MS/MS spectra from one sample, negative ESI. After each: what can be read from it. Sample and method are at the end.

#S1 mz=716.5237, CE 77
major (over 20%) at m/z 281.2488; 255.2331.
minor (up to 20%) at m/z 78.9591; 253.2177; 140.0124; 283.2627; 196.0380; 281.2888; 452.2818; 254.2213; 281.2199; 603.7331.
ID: phosphatidylethanolamine; PE 16:0_18:1; C39H76NO8P; [M-H]-. RT = 3.1 min.
Annotated peaks: 78.9591 O3P-; 140.0124 C2H7NO4P-; 253.2177 C16H29O2-; 255.2331 C16H31O2-; 281.2488 C18H33O2-

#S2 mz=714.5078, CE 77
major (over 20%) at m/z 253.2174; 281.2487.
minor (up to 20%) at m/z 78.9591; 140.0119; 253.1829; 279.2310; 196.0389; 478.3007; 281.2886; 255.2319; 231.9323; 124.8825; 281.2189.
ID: PE 16:1_18:1, C39H74NO8P, [M-H]-; phosphatidylethanolamine by its class-specific fragments. RT = 3.1 min.
Annotated peaks: 78.9591 O3P-; 140.0119 C2H7NO4P-; 253.2174 C16H29O2-; 281.2487 C18H33O2-

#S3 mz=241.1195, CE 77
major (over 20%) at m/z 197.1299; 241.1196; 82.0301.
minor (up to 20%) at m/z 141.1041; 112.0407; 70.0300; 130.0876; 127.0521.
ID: C11H17N2O4-; most likely C11H18N2O4 as [M-H]-. No structure assigned. Class: Carboxylic acids and derivatives. Confidence 0.99. RT = 3.1 min.
Candidates for C11H18N2O4 [M-H]-, with the chance of each: Pyroglutamylleucine, CC(C)CC(NC(=O)C1CCC(=O)N1)C(=O)O (41%); PyroglutamylIsoleucine, CCC(C)C(NC(=O)C1CCC(=O)N1)C(=O)O (28%); 2-[(5-oxopyrrolidine-2-carbonyl)amino]hexanoic acid, CCCCC(NC(=O)C1CCC(=O)N1)C(=O)O (5%); other (26%)
Annotated peaks: 70.0300 C3H4NO-; 82.0301 C4H4NO-; 112.0407 C5H6NO2-; 127.0521 C5H7N2O2-; 130.0876 C6H12NO2-; 141.1041 C7H13N2O-; 197.1299 C10H17N2O2- (CO2 lost); 241.1196 C11H17N2O4- (precursor)

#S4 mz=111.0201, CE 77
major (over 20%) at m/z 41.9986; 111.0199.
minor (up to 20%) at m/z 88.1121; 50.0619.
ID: The ion is C4H3N2O2-. Confidence 1.00. RT = 3.1 min.
Annotated peaks: 41.9986 CNO- (C3H3NO lost); 111.0199 C4H3N2O2- (precursor)

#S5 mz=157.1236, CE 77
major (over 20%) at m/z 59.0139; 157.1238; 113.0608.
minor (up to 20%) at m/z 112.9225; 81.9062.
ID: C9H17O2-; most likely C9H18O2 as [M-H]-. No structure assigned. Confidence 0.98. RT = 3.1 min.
Annotated peaks: 59.0139 C2H3O2- (C7H14 lost); 113.0608 C6H9O2- (C3H8 lost); 157.1238 C9H17O2- (precursor)

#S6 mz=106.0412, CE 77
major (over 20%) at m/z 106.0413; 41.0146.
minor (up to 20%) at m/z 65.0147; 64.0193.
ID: C5H4N3-; most likely C5H5N3 as [M-H]-. No structure assigned. Confidence 0.90. RT = 3.1 min.
Candidates for C5H5N3 [M-H]-, with the chance of each: 5-ethynyl-1H-imidazol-2-amine, C#Cc1cnc(N)[nH]1 (11%); CC(CC#N)=NC#N (in silico) (4%); other (85%)
Annotated peaks: 64.0193 C4H2N- (CH2N2 lost); 65.0147 C3HN2- (C2H3N lost); 106.0413 C5H4N3- (precursor)

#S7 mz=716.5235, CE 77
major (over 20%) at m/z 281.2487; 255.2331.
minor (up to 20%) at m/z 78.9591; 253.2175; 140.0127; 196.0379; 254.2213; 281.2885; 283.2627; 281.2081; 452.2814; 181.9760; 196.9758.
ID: [M-H]- of PE 16:0_18:1, C39H76NO8P (rule-based lipid annotation). Chain lengths come from the fragments; sn-positions and double-bond positions are open. RT = 3.1 min.
Annotated peaks: 78.9591 O3P-; 140.0127 C2H7NO4P-; 253.2175 C16H29O2-; 255.2331 C16H31O2-; 281.2487 C18H33O2-

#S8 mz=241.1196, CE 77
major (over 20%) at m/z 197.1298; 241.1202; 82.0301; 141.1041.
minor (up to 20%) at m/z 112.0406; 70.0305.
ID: C11H17N2O4-; most likely C11H18N2O4 as [M-H]-. No structure assigned. Confidence 0.98. RT = 3.1 min.
Candidates for C11H18N2O4 [M-H]-, with the chance of each: Pyroglutamylleucine, CC(C)CC(NC(=O)C1CCC(=O)N1)C(=O)O (41%); PyroglutamylIsoleucine, CCC(C)C(NC(=O)C1CCC(=O)N1)C(=O)O (28%); 2-[(5-oxopyrrolidine-2-carbonyl)amino]hexanoic acid, CCCCC(NC(=O)C1CCC(=O)N1)C(=O)O (5%); other (26%)
Annotated peaks: 70.0305 C3H4NO-; 82.0301 C4H4NO-; 112.0406 C5H6NO2-; 141.1041 C7H13N2O-; 197.1298 C10H17N2O2- (CO2 lost); 241.1202 C11H17N2O4- (precursor)

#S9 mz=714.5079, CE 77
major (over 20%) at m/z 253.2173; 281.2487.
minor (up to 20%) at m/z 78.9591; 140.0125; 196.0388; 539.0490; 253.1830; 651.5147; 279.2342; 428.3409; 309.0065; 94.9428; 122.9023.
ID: Level 3: PE 16:1_18:1 | C39H74NO8P | [M-H]-. RT = 3.1 min.
Annotated peaks: 78.9591 O3P-; 140.0125 C2H7NO4P-; 253.2173 C16H29O2-; 281.2487 C18H33O2-

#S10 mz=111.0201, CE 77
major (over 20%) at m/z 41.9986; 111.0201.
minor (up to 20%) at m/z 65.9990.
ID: The ion is C4H3N2O2-. Confidence 0.99. RT = 3.1 min.
Annotated peaks: 41.9986 CNO- (C3H3NO lost); 65.9990 C3NO- (CH3NO lost); 111.0201 C4H3N2O2- (precursor)

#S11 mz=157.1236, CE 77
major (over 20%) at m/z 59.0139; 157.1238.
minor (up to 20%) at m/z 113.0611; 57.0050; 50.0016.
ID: C9H17O2-; most likely C9H18O2 as [M-H]-. No structure assigned. Confidence 0.90. RT = 3.1 min.
Candidates for C9H18O2 [M-H]-, with the chance of each: Heptyl acetate, CCCCCCCOC(C)=O (28%); other (72%)
Annotated peaks: 59.0139 C2H3O2- (C7H14 lost); 113.0611 C6H9O2- (C3H8 lost); 157.1238 C9H17O2- (precursor)

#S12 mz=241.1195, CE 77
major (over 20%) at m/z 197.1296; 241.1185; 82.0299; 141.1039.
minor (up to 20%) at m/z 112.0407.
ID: C11H17N2O4-; most likely C11H18N2O4 as [M-H]-. No structure assigned. Class: Carboxylic acids and derivatives. Confidence 0.99. RT = 3.2 min.
Candidates for C11H18N2O4 [M-H]-, with the chance of each: Pyroglutamylleucine, CC(C)CC(NC(=O)C1CCC(=O)N1)C(=O)O (41%); PyroglutamylIsoleucine, CCC(C)C(NC(=O)C1CCC(=O)N1)C(=O)O (28%); 2-[(5-oxopyrrolidine-2-carbonyl)amino]hexanoic acid, CCCCC(NC(=O)C1CCC(=O)N1)C(=O)O (5%); other (26%)
Annotated peaks: 82.0299 C4H4NO-; 112.0407 C5H6NO2-; 141.1039 C7H13N2O-; 197.1296 C10H17N2O2- (CO2 lost); 241.1185 C11H17N2O4- (precursor)

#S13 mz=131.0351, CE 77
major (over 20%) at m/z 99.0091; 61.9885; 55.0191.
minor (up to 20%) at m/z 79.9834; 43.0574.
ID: The ion is C5H7O4-. Confidence 0.99. RT = 3.2 min.
Annotated peaks: 55.0191 C3H3O- (C2H4O3 lost); 99.0091 C4H3O3- (CH4O lost)

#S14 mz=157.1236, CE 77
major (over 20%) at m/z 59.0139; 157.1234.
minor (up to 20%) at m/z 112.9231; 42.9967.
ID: C9H17O2-; most likely C9H18O2 as [M-H]-. No structure assigned. Confidence 0.91. RT = 3.2 min.
Candidates for C9H18O2 [M-H]-, with the chance of each: Heptyl acetate, CCCCCCCOC(C)=O (29%); other (71%)
Annotated peaks: 59.0139 C2H3O2- (C7H14 lost); 157.1234 C9H17O2- (precursor)

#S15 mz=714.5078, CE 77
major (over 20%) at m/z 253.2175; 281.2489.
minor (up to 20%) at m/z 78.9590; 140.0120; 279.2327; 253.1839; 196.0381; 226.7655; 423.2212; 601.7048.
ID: Head-group and chain ions give phosphatidylethanolamine: PE 16:1_18:1, C39H74NO8P, [M-H]-. Chain lengths come from the fragments; sn-positions and double-bond positions are open. RT = 3.2 min.
Annotated peaks: 78.9590 O3P-; 140.0120 C2H7NO4P-; 253.2175 C16H29O2-; 279.2327 C18H31O2-; 281.2489 C18H33O2-

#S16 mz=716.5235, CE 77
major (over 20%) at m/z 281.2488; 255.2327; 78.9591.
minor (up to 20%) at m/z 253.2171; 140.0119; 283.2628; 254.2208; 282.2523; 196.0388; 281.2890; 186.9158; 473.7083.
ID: Head-group and chain ions give phosphatidylethanolamine: PE 16:0_18:1, C39H76NO8P, [M-H]-. RT = 3.2 min.
Annotated peaks: 78.9591 O3P-; 140.0119 C2H7NO4P-; 253.2171 C16H29O2-; 255.2327 C16H31O2-; 281.2488 C18H33O2-

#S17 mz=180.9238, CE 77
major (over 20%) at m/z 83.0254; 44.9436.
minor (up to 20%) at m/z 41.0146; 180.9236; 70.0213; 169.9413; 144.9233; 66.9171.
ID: No confident match or formula. RT = 3.2 min

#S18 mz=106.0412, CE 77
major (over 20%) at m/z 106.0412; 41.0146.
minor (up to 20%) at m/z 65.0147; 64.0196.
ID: C5H4N3-; most likely C5H5N3 as [M-H]-. No structure assigned. Confidence 0.90. RT = 3.2 min.
Candidates for C5H5N3 [M-H]-, with the chance of each: 5-ethynyl-1H-imidazol-2-amine, C#Cc1cnc(N)[nH]1 (11%); CC(CC#N)=NC#N (in silico) (4%); other (85%)
Annotated peaks: 64.0196 C4H2N- (CH2N2 lost); 65.0147 C3HN2- (C2H3N lost); 106.0412 C5H4N3- (precursor)

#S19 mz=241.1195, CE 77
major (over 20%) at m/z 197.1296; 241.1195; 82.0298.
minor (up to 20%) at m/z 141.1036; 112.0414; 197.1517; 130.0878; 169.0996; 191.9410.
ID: C11H17N2O4-; most likely C11H18N2O4 as [M-H]-. No structure assigned. Class: Carboxylic acids and derivatives. Confidence 0.99. RT = 3.2 min.
Candidates for C11H18N2O4 [M-H]-, with the chance of each: Pyroglutamylleucine, CC(C)CC(NC(=O)C1CCC(=O)N1)C(=O)O (24%); PyroglutamylIsoleucine, CCC(C)C(NC(=O)C1CCC(=O)N1)C(=O)O (24%); 2-[(5-oxopyrrolidine-2-carbonyl)amino]hexanoic acid, CCCCC(NC(=O)C1CCC(=O)N1)C(=O)O (5%); other (47%)
Annotated peaks: 82.0298 C4H4NO-; 112.0414 C5H6NO2-; 130.0878 C6H12NO2-; 141.1036 C7H13N2O-; 197.1296 C10H17N2O2- (CO2 lost); 241.1195 C11H17N2O4- (precursor)

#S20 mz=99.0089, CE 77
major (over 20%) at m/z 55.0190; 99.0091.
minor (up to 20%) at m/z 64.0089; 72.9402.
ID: C4H3O3-; most likely C4H4O3 as [M-H]-. No structure assigned. Confidence 0.96. RT = 3.2 min.
Candidates for C4H4O3 [M-H]-, with the chance of each: Succinic anhydride, O=C1CCC(=O)O1 (18%); other (82%)
Annotated peaks: 55.0190 C3H3O- (CO2 lost); 99.0091 C4H3O3- (precursor)

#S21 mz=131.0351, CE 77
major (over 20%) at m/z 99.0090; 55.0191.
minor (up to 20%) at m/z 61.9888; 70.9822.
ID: The ion is C5H7O4-. Confidence 1.00. RT = 3.3 min.
Annotated peaks: 55.0191 C3H3O- (C2H4O3 lost); 99.0090 C4H3O3- (CH4O lost)

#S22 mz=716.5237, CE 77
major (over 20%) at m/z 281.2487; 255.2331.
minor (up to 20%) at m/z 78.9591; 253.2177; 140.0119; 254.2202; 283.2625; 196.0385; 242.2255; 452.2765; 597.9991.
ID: PE 16:0_18:1, C39H76NO8P, [M-H]-; phosphatidylethanolamine by its class-specific fragments. RT = 3.3 min.
Annotated peaks: 78.9591 O3P-; 140.0119 C2H7NO4P-; 253.2177 C16H29O2-; 255.2331 C16H31O2-; 281.2487 C18H33O2-

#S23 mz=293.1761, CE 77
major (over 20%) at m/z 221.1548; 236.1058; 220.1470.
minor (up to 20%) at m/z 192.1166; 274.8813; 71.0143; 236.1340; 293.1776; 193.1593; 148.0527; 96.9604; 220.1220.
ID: No annotation. RT = 3.3 min

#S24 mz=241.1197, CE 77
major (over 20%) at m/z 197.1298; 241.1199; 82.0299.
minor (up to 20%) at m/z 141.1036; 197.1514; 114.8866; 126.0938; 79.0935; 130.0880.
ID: C11H17N2O4-; most likely C11H18N2O4 as [M-H]-. No structure assigned. Class: Carboxylic acids and derivatives. Confidence 0.98. RT = 3.3 min.
Candidates for C11H18N2O4 [M-H]-, with the chance of each: Pyroglutamylleucine, CC(C)CC(NC(=O)C1CCC(=O)N1)C(=O)O (41%); PyroglutamylIsoleucine, CCC(C)C(NC(=O)C1CCC(=O)N1)C(=O)O (28%); 2-[(5-oxopyrrolidine-2-carbonyl)amino]hexanoic acid, CCCCC(NC(=O)C1CCC(=O)N1)C(=O)O (5%); other (26%)
Annotated peaks: 82.0299 C4H4NO-; 130.0880 C6H12NO2-; 141.1036 C7H13N2O-; 197.1298 C10H17N2O2- (CO2 lost); 241.1199 C11H17N2O4- (precursor)

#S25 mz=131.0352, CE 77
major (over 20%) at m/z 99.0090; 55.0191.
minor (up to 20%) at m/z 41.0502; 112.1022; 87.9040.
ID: The ion is C5H7O4-. Confidence 0.99. RT = 3.3 min.
Annotated peaks: 55.0191 C3H3O- (C2H4O3 lost); 99.0090 C4H3O3- (CH4O lost)

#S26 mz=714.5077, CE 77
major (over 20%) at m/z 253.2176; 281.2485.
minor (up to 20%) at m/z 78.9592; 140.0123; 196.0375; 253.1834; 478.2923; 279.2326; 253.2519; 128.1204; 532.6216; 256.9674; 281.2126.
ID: Lipid: PE 16:1_18:1 (C39H74NO8P, [M-H]-). RT = 3.3 min.
Annotated peaks: 78.9592 O3P-; 140.0123 C2H7NO4P-; 253.2176 C16H29O2-; 281.2485 C18H33O2-

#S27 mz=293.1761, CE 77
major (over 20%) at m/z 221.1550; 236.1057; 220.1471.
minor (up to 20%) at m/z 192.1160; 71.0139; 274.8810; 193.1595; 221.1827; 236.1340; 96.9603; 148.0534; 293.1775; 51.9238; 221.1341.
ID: Unassigned. RT = 3.3 min

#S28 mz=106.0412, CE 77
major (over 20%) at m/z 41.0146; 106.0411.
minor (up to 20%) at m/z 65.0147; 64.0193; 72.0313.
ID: C5H4N3-; most likely C5H5N3 as [M-H]-. No structure assigned. Confidence 0.90. RT = 3.4 min.
Candidates for C5H5N3 [M-H]-, with the chance of each: 5-ethynyl-1H-imidazol-2-amine, C#Cc1cnc(N)[nH]1 (11%); CC(CC#N)=NC#N (in silico) (4%); other (85%)
Annotated peaks: 64.0193 C4H2N- (CH2N2 lost); 65.0147 C3HN2- (C2H3N lost); 106.0411 C5H4N3- (precursor)

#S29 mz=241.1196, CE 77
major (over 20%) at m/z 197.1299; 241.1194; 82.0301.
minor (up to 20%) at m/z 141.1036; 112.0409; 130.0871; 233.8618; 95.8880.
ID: C11H17N2O4-; most likely C11H18N2O4 as [M-H]-. No structure assigned. Confidence 0.99. RT = 3.4 min.
Candidates for C11H18N2O4 [M-H]-, with the chance of each: Pyroglutamylleucine, CC(C)CC(NC(=O)C1CCC(=O)N1)C(=O)O (41%); PyroglutamylIsoleucine, CCC(C)C(NC(=O)C1CCC(=O)N1)C(=O)O (28%); 2-[(5-oxopyrrolidine-2-carbonyl)amino]hexanoic acid, CCCCC(NC(=O)C1CCC(=O)N1)C(=O)O (5%); other (26%)
Annotated peaks: 82.0301 C4H4NO-; 112.0409 C5H6NO2-; 130.0871 C6H12NO2-; 141.1036 C7H13N2O-; 197.1299 C10H17N2O2- (CO2 lost); 241.1194 C11H17N2O4- (precursor)

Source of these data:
Source: Escherichia coli
Mass spectrometer: Thermo Orbitrap Exploris 240
Run details: material: bacterial cell pellet; time: 0 h; strain: clinical isolate; treatment: untreated growth control
Project: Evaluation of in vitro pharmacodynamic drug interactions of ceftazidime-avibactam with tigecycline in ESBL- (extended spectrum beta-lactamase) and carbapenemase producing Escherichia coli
